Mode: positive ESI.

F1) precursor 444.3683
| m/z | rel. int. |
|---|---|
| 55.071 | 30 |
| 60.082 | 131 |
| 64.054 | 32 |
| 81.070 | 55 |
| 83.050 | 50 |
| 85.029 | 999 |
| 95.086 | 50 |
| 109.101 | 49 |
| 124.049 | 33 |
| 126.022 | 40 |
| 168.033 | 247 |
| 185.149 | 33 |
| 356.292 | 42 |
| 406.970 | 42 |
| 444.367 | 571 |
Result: acylcarnitine; CAR 18:0;O; C25H49NO5; [M+H]+. RT = 4.8 min.
Peak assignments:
m/z 60.082 C3H10N+
m/z 81.070 C6H9+
m/z 83.050 C5H7O+
m/z 85.029 C4H5O2+
m/z 95.086 C7H11+
m/z 109.101 C8H13+
m/z 444.367 precursor

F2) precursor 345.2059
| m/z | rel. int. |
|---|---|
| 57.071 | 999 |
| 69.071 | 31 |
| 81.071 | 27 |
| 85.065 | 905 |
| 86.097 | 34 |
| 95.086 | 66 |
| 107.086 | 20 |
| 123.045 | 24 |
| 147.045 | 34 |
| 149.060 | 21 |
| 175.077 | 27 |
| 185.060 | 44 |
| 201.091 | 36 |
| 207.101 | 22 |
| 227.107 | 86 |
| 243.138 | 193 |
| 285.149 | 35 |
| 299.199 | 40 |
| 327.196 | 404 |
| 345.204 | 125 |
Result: Ion formula C21H29O4+; adduct and structure open. RT = 4.8 min.
Peak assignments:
m/z 57.071 C4H9+
m/z 85.065 C5H9O+
m/z 95.086 C7H11+
m/z 185.060 C12H9O2+ loss of C9H20O2
m/z 227.107 C15H15O2+ loss of C6H14O2
m/z 243.138 C16H19O2+ loss of C5H10O2
m/z 327.196 C21H27O3+ loss of H2O
m/z 345.204 precursor

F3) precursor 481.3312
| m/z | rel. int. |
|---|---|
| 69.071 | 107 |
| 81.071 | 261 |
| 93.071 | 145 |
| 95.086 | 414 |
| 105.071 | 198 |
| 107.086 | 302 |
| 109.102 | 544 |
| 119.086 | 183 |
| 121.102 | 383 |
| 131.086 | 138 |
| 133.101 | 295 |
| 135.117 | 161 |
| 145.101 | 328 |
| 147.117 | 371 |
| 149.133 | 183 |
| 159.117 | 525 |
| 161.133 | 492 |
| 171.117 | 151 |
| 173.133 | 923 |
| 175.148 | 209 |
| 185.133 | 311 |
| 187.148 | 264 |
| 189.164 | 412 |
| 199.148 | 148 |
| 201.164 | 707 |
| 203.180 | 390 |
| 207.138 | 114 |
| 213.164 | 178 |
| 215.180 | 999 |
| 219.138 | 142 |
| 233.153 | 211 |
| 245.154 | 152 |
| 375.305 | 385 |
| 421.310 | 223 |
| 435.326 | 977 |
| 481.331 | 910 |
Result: Level 3: related to the [M+H-H2O]+ ion of 3-Hydroxy-11-ursen-28,13-olide, CC1CCC23CCC4(C)C5(C)CCC6C(C)(C)C(O)CCC6(C)C5C=CC4(OC2=O)C3C1C, with +CO2 (+43.9898 Da). Ion formula C31H45O4+. Treat the relationship as a lead only. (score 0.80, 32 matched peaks). RT = 4.8 min.
Peak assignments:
m/z 81.071 C6H9+
m/z 93.071 C7H9+
m/z 95.086 C7H11+
m/z 105.071 C8H9+
m/z 107.086 C8H11+
m/z 109.102 C8H13+
m/z 119.086 C9H11+
m/z 121.102 C9H13+
m/z 131.086 C10H11+
m/z 133.101 C10H13+
m/z 135.117 C10H15+
m/z 145.101 C11H13+
m/z 147.117 C11H15+
m/z 149.133 C11H17+
m/z 159.117 C12H15+
m/z 161.133 C12H17+
m/z 171.117 C13H15+
m/z 173.133 C13H17+
m/z 175.148 C13H19+
m/z 185.133 C14H17+
m/z 187.148 C14H19+
m/z 189.164 C14H21+
m/z 199.148 C15H19+
m/z 201.164 C15H21+
m/z 203.180 C15H23+
m/z 207.138 C13H19O2+
m/z 213.164 C16H21+
m/z 215.180 C16H23+
m/z 219.138 C14H19O2+
m/z 233.153 C15H21O2+
m/z 245.154 C16H21O2+
m/z 435.326 C30H43O2+ loss of CH2O2
m/z 481.331 precursor

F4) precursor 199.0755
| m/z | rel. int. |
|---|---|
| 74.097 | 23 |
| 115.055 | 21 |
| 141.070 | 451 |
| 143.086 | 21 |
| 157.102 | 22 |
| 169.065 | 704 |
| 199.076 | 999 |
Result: Ion formula C13H11O2+; adduct and structure open. RT = 4.9 min.
Peak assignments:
m/z 141.070 C11H9+ loss of C2H2O2
m/z 169.065 C12H9O+ loss of CH2O
m/z 199.076 precursor

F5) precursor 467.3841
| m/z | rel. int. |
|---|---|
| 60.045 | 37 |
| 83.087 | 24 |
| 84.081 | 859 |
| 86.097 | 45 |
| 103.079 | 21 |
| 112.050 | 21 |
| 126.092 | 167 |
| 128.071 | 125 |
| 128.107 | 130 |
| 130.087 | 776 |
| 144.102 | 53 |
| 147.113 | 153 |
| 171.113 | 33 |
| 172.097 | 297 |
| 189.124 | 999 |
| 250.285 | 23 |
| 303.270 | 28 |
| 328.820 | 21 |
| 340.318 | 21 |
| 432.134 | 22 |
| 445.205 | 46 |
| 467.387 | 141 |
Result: Ion C27H51N2O4+, likely [M+H]+ of C27H50N2O4; structure open. RT = 4.6 min.
Peak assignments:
m/z 84.081 C5H10N+
m/z 86.097 C5H12N+
m/z 126.092 C7H12NO+
m/z 128.071 C6H10NO2+
m/z 128.107 C7H14NO+
m/z 130.087 C6H12NO2+
m/z 144.102 C7H14NO2+
m/z 147.113 C6H15N2O2+
m/z 172.097 C8H14NO3+
m/z 189.124 C8H17N2O3+
m/z 467.387 precursor

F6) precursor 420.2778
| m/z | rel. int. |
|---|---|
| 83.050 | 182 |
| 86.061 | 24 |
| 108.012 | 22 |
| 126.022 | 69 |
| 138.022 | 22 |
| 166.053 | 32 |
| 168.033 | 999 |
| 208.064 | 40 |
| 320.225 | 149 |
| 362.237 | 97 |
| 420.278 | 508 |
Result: Ion formula C21H42NO5S+; adduct and structure open. RT = 4.8 min.
Peak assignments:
m/z 83.050 C5H7O+
m/z 126.022 C2H8NO3S+
m/z 168.033 C4H10NO4S+
m/z 320.225 C16H34NO3S+ loss of C5H8O2
m/z 362.237 C18H36NO4S+ loss of C3H6O
m/z 420.278 precursor

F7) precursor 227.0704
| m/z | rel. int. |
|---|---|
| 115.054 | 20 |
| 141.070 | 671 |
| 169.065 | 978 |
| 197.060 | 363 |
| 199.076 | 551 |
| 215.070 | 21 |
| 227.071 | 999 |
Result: Ion formula C14H11O3+; adduct and structure open. RT = 4.9 min.
Peak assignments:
m/z 141.070 C11H9+ loss of C3H2O3
m/z 169.065 C12H9O+ loss of C2H2O2
m/z 197.060 C13H9O2+ loss of CH2O
m/z 199.076 C13H11O2+ loss of CO
m/z 227.071 precursor

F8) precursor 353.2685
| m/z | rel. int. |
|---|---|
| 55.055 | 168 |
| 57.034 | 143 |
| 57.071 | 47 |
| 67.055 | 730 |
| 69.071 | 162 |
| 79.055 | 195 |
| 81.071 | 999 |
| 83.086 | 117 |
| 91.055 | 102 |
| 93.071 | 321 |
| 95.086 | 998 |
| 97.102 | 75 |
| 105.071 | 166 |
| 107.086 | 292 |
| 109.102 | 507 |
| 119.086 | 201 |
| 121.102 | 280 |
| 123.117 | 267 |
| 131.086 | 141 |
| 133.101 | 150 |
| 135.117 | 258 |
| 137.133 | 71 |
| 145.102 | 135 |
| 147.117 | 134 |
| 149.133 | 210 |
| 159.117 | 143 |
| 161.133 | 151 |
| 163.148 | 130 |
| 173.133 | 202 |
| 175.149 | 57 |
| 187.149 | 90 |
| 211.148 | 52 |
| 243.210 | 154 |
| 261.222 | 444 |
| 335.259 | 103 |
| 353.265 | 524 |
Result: MG 18:3, C21H36O4, [M+H]+ (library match). RT = 4.8 min.
Peak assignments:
m/z 55.055 C4H7+
m/z 57.034 C3H5O+
m/z 57.071 C4H9+
m/z 67.055 C5H7+
m/z 69.071 C5H9+
m/z 79.055 C6H7+
m/z 81.071 C6H9+
m/z 83.086 C6H11+
m/z 91.055 C7H7+
m/z 93.071 C7H9+
m/z 95.086 C7H11+
m/z 97.102 C7H13+
m/z 105.071 C8H9+
m/z 107.086 C8H11+
m/z 109.102 C8H13+
m/z 119.086 C9H11+
m/z 121.102 C9H13+
m/z 123.117 C9H15+
m/z 131.086 C10H11+
m/z 133.101 C10H13+
m/z 135.117 C10H15+
m/z 137.133 C10H17+
m/z 145.102 C11H13+
m/z 147.117 C11H15+
m/z 149.133 C11H17+
m/z 159.117 C12H15+ loss of C9H22O4
m/z 161.133 C12H17+ loss of C9H20O4
m/z 163.148 C12H19+ loss of C9H18O4
m/z 173.133 C13H17+ loss of C8H20O4
m/z 175.149 C13H19+ loss of C8H18O4
m/z 187.149 C14H19+ loss of C7H18O4
m/z 261.222 C18H29O+ loss of C3H8O3

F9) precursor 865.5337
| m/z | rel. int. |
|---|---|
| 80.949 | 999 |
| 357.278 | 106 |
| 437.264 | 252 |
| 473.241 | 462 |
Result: No annotation. RT = 4.9 min

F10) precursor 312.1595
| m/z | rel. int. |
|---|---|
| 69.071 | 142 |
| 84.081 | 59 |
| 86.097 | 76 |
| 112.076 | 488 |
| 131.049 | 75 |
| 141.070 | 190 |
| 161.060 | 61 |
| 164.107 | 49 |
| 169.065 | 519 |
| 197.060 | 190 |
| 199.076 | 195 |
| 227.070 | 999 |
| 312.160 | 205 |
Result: Ion formula C19H22NO3+; adduct and structure open. Class: Benzodioxoles. RT = 4.9 min.
Peak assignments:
m/z 69.071 C5H9+
m/z 84.081 C5H10N+
m/z 86.097 C5H12N+
m/z 112.076 C6H10NO+
m/z 131.049 C9H7O+ loss of C10H15NO2
m/z 141.070 C11H9+ loss of C8H13NO3
m/z 161.060 C10H9O2+ loss of C9H13NO
m/z 164.107 C10H14NO+ loss of C9H8O2
m/z 169.065 C12H9O+ loss of C7H13NO2
m/z 197.060 C13H9O2+ loss of C6H13NO
m/z 199.076 C13H11O2+ loss of C6H11NO
m/z 227.070 C14H11O3+ loss of C5H11N
m/z 312.160 precursor

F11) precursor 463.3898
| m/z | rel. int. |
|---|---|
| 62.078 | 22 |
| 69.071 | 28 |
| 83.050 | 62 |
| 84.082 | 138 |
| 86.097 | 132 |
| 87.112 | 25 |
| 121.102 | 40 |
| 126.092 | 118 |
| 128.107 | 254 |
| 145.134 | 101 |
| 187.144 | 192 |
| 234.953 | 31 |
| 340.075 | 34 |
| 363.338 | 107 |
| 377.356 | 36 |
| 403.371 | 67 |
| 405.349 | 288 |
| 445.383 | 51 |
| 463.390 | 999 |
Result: Ion formula C28H51N2O3+; adduct and structure open. RT = 4.7 min.
Peak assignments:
m/z 69.071 C5H9+
m/z 83.050 C5H7O+
m/z 84.082 C5H10N+
m/z 86.097 C5H12N+
m/z 121.102 C9H13+
m/z 126.092 C7H12NO+
m/z 128.107 C7H14NO+
m/z 145.134 C7H17N2O+
m/z 187.144 C9H19N2O2+
m/z 363.338 C23H43N2O+ loss of C5H8O2
m/z 403.371 C26H47N2O+ loss of C2H4O2
m/z 405.349 C25H45N2O2+ loss of C3H6O
m/z 463.390 precursor

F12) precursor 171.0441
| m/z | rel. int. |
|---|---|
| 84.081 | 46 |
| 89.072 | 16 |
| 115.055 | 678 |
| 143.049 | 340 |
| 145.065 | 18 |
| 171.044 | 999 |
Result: Ion formula C11H7O2+; adduct and structure open. Possibly formed in the source. RT = 4.6 min.
Peak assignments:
m/z 115.055 C9H7+ loss of C2O2
m/z 143.049 C10H7O+ loss of CO
m/z 171.044 precursor

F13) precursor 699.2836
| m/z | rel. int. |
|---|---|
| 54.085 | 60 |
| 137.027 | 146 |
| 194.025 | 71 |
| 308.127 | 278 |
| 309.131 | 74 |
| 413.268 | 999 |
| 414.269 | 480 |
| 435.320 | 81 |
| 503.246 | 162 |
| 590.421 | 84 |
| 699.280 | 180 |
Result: No annotation. RT = 4.5 min

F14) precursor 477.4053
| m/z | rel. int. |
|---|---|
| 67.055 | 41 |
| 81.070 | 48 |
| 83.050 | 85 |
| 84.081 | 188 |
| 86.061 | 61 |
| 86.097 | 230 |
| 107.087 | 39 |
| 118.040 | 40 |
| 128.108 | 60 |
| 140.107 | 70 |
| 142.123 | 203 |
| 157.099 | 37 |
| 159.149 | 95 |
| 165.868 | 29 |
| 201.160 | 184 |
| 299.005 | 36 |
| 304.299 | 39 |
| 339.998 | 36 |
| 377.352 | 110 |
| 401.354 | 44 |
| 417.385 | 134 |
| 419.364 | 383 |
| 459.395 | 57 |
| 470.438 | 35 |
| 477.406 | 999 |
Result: Ion C29H53N2O3+, likely [M+H]+ of C29H52N2O3; structure open. RT = 4.8 min.
Peak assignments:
m/z 67.055 C5H7+
m/z 81.070 C6H9+
m/z 83.050 C5H7O+
m/z 84.081 C5H10N+
m/z 86.061 C4H8NO+
m/z 86.097 C5H12N+
m/z 107.087 C8H11+
m/z 128.108 C7H14NO+
m/z 140.107 C8H14NO+
m/z 142.123 C8H16NO+
m/z 159.149 C8H19N2O+
m/z 201.160 C10H21N2O2+
m/z 401.354 C26H45N2O+ loss of C3H8O2
m/z 417.385 C27H49N2O+ loss of C2H4O2
m/z 419.364 C26H47N2O2+ loss of C3H6O
m/z 459.395 C29H51N2O2+ loss of H2O
m/z 477.406 precursor

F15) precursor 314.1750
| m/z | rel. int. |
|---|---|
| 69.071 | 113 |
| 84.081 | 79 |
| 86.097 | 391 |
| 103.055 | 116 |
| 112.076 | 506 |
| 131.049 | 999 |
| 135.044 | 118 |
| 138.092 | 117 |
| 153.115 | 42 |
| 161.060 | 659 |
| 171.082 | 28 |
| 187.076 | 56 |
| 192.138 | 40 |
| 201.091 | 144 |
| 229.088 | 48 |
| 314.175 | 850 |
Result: Ion formula C19H24NO3+; adduct and structure open. RT = 4.9 min.
Peak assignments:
m/z 69.071 C5H9+
m/z 84.081 C5H10N+
m/z 86.097 C5H12N+
m/z 103.055 C8H7+
m/z 112.076 C6H10NO+
m/z 131.049 C9H7O+ loss of C10H17NO2
m/z 135.044 C8H7O2+ loss of C11H17NO
m/z 138.092 C8H12NO+ loss of C11H12O2
m/z 161.060 C10H9O2+ loss of C9H15NO
m/z 187.076 C12H11O2+ loss of C7H13NO
m/z 201.091 C13H13O2+ loss of C6H11NO
m/z 314.175 precursor

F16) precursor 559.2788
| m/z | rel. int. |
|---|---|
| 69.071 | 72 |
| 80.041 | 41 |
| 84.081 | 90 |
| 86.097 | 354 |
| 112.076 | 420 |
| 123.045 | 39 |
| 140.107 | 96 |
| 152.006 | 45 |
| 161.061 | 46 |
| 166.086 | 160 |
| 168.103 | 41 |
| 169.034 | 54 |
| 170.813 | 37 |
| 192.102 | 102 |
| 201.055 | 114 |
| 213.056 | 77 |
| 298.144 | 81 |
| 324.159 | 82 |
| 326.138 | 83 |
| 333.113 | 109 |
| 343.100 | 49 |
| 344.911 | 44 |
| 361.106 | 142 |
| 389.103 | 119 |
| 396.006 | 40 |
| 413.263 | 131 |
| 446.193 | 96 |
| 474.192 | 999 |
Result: Ion C33H39N2O6+, likely [M+H]+ of C33H38N2O6; structure open. RT = 4.7 min.
Peak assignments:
m/z 69.071 C5H9+
m/z 84.081 C5H10N+
m/z 86.097 C5H12N+
m/z 112.076 C6H10NO+
m/z 140.107 C8H14NO+
m/z 161.061 C10H9O2+
m/z 166.086 C9H12NO2+
m/z 168.103 C9H14NO2+
m/z 192.102 C11H14NO2+
m/z 201.055 C12H9O3+
m/z 213.056 C13H9O3+
m/z 298.144 C18H20NO3+
m/z 326.138 C19H20NO4+
m/z 333.113 C21H17O4+
m/z 389.103 C23H17O6+ loss of C10H22N2
m/z 474.192 C28H28NO6+ loss of C5H11N

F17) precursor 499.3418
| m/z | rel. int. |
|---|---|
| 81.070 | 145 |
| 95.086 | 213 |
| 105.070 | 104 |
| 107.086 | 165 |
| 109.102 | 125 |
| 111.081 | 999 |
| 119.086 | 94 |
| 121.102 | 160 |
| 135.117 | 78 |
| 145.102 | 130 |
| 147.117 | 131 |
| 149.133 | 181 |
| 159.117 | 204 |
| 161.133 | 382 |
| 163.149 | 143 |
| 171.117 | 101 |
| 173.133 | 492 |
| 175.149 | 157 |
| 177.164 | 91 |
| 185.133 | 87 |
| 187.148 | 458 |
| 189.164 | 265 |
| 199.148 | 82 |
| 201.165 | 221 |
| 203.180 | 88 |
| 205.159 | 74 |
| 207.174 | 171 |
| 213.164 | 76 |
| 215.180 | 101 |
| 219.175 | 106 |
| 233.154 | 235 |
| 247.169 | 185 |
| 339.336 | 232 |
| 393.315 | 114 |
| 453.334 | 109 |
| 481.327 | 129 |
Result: Ion C31H47O5+, likely [M+H]+ of C31H46O5; structure open. RT = 4.8 min.
Peak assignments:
m/z 81.070 C6H9+
m/z 95.086 C7H11+
m/z 105.070 C8H9+
m/z 107.086 C8H11+
m/z 109.102 C8H13+
m/z 111.081 C7H11O+
m/z 119.086 C9H11+
m/z 121.102 C9H13+
m/z 135.117 C10H15+
m/z 145.102 C11H13+
m/z 147.117 C11H15+
m/z 149.133 C11H17+
m/z 159.117 C12H15+
m/z 161.133 C12H17+
m/z 163.149 C12H19+
m/z 171.117 C13H15+
m/z 173.133 C13H17+
m/z 175.149 C13H19+
m/z 177.164 C13H21+
m/z 185.133 C14H17+
m/z 187.148 C14H19+
m/z 189.164 C14H21+
m/z 199.148 C15H19+
m/z 201.165 C15H21+
m/z 203.180 C15H23+
m/z 205.159 C14H21O+
m/z 207.174 C14H23O+
m/z 213.164 C16H21+
m/z 215.180 C16H23+
m/z 219.175 C15H23O+
m/z 233.154 C15H21O2+
m/z 247.169 C16H23O2+

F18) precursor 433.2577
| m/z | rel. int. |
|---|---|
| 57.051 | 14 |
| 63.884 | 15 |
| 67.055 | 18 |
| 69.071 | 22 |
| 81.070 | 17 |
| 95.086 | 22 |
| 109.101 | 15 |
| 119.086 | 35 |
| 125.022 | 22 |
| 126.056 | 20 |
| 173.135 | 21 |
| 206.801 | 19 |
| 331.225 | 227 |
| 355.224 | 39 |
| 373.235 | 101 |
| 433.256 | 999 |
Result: Ion C23H38NaO6+, likely [M+Na]+ of C23H38O6; structure open. RT = 4.7 min.
Peak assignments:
m/z 67.055 C5H7+
m/z 69.071 C5H9+
m/z 81.070 C6H9+
m/z 95.086 C7H11+
m/z 109.101 C8H13+
m/z 119.086 C9H11+
m/z 125.022 C4H6NaO3+
m/z 331.225 C19H32NaO3+ loss of C4H6O3
m/z 373.235 C21H34NaO4+ loss of C2H4O2
m/z 433.256 precursor

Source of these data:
Sample origin: Homo sapiens
MS platform: Q Exactive
Material: feces
Treatment: anti-inflammatory diet
Time: visit T3
Extract: methanol-water (1:1)
Clinical group: rheumatoid arthritis
Method: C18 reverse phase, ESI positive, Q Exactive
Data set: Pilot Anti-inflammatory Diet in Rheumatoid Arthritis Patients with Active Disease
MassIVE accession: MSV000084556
